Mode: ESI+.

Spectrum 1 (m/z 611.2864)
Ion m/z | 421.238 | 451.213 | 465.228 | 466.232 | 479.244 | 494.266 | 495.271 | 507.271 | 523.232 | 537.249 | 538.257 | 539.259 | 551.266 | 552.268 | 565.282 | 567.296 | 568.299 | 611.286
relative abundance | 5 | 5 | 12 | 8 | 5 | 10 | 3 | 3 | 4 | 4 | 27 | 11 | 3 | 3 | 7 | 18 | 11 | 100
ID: Likely formula C35H38N4O6 ([M+H]+, ion C35H39N4O6+). Class: Tetrapyrroles and derivatives. Estimated probability 0.95. Retention 5.5 min.
Assigned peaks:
  465.228 = C29H29N4O2+
  466.232 = C26H32N3O5+
  479.244 = C30H31N4O2+
  494.266 = C33H36NO3+
  523.232 = C31H31N4O4+ (C4H8O2 lost)
  537.249 = C32H33N4O4+ (C3H6O2 lost)
  538.257 = C34H36NO5+ (CH3N3O lost)
  551.266 = C33H35N4O4+ (C2H4O2 lost)
  552.268 = C33H36N4O4+•
  565.282 = C34H37N4O4+ (CH2O2 lost)
  567.296 = C34H39N4O4+ (CO2 lost)
  611.286 = C35H39N4O6+ precursor

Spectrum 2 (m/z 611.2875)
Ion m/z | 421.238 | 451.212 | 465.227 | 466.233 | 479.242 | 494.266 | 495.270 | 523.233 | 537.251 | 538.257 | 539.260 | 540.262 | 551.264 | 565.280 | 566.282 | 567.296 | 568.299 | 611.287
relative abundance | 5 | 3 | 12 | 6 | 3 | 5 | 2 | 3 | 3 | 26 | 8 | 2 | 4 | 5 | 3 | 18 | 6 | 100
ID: Likely formula C35H38N4O6 ([M+H]+, ion C35H39N4O6+). Class: Tetrapyrroles and derivatives. Estimated probability 0.96. Retention 5.5 min.
Assigned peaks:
  465.227 = C29H29N4O2+
  466.233 = C26H32N3O5+
  479.242 = C30H31N4O2+
  523.233 = C31H31N4O4+ (C4H8O2 lost)
  537.251 = C32H33N4O4+ (C3H6O2 lost)
  538.257 = C34H36NO5+ (CH3N3O lost)
  551.264 = C33H35N4O4+ (C2H4O2 lost)
  565.280 = C34H37N4O4+ (CH2O2 lost)
  567.296 = C34H39N4O4+ (CO2 lost)
  611.287 = C35H39N4O6+ precursor

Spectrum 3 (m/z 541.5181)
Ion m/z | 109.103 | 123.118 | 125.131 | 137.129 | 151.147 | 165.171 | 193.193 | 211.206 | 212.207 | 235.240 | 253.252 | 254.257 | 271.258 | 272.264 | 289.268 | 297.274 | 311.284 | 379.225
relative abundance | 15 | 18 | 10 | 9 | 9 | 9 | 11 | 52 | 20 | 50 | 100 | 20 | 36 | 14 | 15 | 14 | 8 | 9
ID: The ion is C34H69O4+. Estimated probability 0.97. Retention 7.7 min.
Assigned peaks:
  125.131 = C9H17+
  151.147 = C11H19+
  211.206 = C14H27O+
  235.240 = C17H31+
  253.252 = C17H33O+

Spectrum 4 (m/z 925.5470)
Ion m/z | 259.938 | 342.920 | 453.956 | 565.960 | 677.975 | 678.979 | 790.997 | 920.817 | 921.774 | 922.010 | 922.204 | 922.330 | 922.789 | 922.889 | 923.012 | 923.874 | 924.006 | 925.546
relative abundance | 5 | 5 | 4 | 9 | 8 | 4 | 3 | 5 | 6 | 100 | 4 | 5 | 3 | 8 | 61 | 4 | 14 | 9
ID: No confident match or formula. Retention 8.2 min.

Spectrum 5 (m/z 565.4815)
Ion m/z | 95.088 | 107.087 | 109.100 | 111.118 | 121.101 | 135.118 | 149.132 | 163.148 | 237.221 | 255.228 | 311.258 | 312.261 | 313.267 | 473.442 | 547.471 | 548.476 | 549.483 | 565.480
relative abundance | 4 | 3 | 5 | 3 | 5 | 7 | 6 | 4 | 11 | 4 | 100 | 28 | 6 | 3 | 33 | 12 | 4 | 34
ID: Likely formula C35H64O5 ([M+H]+, ion C35H65O5+). Class: Glycerolipids. Estimated probability 0.98. Retention 9.8 min.
Assigned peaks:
  121.101 = C9H13+
  149.132 = C11H17+
  237.221 = C16H29O+
  311.258 = C19H35O3+
  547.471 = C35H63O4+ (H2O lost)
  565.480 = C35H65O5+ precursor

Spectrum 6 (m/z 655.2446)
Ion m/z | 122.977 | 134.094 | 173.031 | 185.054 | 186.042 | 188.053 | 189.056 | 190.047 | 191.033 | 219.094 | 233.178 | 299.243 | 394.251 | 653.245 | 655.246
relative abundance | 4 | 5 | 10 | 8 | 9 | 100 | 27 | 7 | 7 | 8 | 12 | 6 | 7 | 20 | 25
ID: C35H38F3N2O5S+ fits the precursor and fragments; [M+H]+ of C35H37F3N2O5S. Structure not assigned. Retention 10.1 min.
Assigned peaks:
  173.031 = C7H4F3N2+
  186.042 = C4H12NO5S+
  190.047 = C8H7F3NO+
  655.246 = C35H38F3N2O5S+ precursor

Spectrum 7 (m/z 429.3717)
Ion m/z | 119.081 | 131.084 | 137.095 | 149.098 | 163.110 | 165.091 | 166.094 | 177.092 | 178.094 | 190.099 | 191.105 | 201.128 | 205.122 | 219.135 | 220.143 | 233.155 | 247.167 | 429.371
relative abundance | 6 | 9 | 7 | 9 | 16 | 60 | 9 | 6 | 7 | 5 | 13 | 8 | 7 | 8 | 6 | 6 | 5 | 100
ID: The ion is C29H49O2+. Estimated probability 0.98. Retention 10.4 min.
Assigned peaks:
  131.084 = C10H11+
  137.095 = C9H13O+
  163.110 = C11H15O+
  165.091 = C10H13O2+
  191.105 = C12H15O2+
  205.122 = C13H17O2+
  429.371 = C29H49O2+ precursor

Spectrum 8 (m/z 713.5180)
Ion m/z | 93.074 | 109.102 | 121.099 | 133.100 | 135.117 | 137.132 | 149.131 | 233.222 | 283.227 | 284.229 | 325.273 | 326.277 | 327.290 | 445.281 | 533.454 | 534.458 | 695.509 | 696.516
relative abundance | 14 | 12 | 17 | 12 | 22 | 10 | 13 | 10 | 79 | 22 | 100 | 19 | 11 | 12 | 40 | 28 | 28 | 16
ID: The ion is C40H73O10+. Estimated probability 0.92. Retention 10.4 min.
Assigned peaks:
  109.102 = C8H13+
  133.100 = C10H13+
  135.117 = C10H15+
  137.132 = C10H17+
  283.227 = C17H31O3+
  325.273 = C20H37O3+
  327.290 = C20H39O3+
  533.454 = C34H61O4+
  695.509 = C40H71O9+ (H2O lost)
  696.516 = C40H72O9+•

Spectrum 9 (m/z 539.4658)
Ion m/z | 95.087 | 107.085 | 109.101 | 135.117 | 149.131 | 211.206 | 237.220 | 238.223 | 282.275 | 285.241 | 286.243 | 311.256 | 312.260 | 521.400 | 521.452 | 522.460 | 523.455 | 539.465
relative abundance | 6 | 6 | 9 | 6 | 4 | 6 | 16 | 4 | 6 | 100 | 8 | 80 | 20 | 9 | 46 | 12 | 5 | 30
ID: Likely formula C33H62O5 ([M+H]+, ion C33H63O5+). Class: Glycerolipids. Estimated probability 0.98. Retention 10.5 min.
Assigned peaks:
  107.085 = C8H11+
  109.101 = C8H13+
  135.117 = C10H15+
  211.206 = C14H27O+
  237.220 = C16H29O+
  285.241 = C17H33O3+
  311.256 = C19H35O3+
  521.452 = C33H61O4+ (H2O lost)
  539.465 = C33H63O5+ precursor

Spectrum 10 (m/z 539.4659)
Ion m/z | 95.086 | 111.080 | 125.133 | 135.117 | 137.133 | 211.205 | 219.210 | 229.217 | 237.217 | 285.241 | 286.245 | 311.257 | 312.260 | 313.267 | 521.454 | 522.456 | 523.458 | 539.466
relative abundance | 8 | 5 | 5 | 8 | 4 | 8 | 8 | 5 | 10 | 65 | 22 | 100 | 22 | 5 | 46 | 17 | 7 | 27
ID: Likely formula C33H62O5 ([M+H]+, ion C33H63O5+). Class: Glycerolipids. Estimated probability 0.98. Retention 10.5 min.
Assigned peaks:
  95.086 = C7H11+
  111.080 = C7H11O+
  125.133 = C9H17+
  135.117 = C10H15+
  137.133 = C10H17+
  211.205 = C14H27O+
  219.210 = C16H27+
  229.217 = C14H29O2+
  285.241 = C17H33O3+
  311.257 = C19H35O3+
  521.454 = C33H61O4+ (H2O lost)
  539.466 = C33H63O5+ precursor

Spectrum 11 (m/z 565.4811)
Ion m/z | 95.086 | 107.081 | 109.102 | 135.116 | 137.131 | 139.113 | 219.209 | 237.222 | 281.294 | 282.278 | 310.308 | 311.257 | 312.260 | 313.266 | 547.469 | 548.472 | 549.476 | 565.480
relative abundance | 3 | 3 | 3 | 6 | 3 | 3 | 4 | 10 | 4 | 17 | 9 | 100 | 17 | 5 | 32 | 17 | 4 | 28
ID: Likely formula C35H64O5 ([M+H]+, ion C35H65O5+). Class: Glycerolipids. Estimated probability 0.97. Retention 10.6 min.
Assigned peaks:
  135.116 = C10H15+
  219.209 = C16H27+
  237.222 = C16H29O+
  311.257 = C19H35O3+
  547.469 = C35H63O4+ (H2O lost)
  565.480 = C35H65O5+ precursor

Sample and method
Organism listed for the study: Alcyonacea
MS platform: maXis 4G
Preparation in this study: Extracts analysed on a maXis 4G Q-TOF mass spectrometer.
Sample: method: maXis 4G, LC-MS/MS
Study: SIO coral
